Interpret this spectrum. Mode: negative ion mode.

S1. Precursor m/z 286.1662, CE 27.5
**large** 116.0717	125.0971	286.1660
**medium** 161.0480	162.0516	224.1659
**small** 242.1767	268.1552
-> Likely formula C14H25NO5 ([M-H]-, ion C14H24NO5-).
Assigned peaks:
116.0717: C5H10NO2-
125.0971: C8H13O-
224.1659: C13H22NO2- (CH2O3 lost)
286.1660: C14H24NO5- (precursor)
Chance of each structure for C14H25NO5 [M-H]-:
CC(C)C(NC(=O)CCCCCCCC(=O)O)C(=O)O (in silico), p=21%
other, p=79%

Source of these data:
Organism listed for the study: Coptis chinensis
Instrument: Q Exactive
Title: Reference metabolome of Coptis chinensis, several tissues, redundant spectra removed
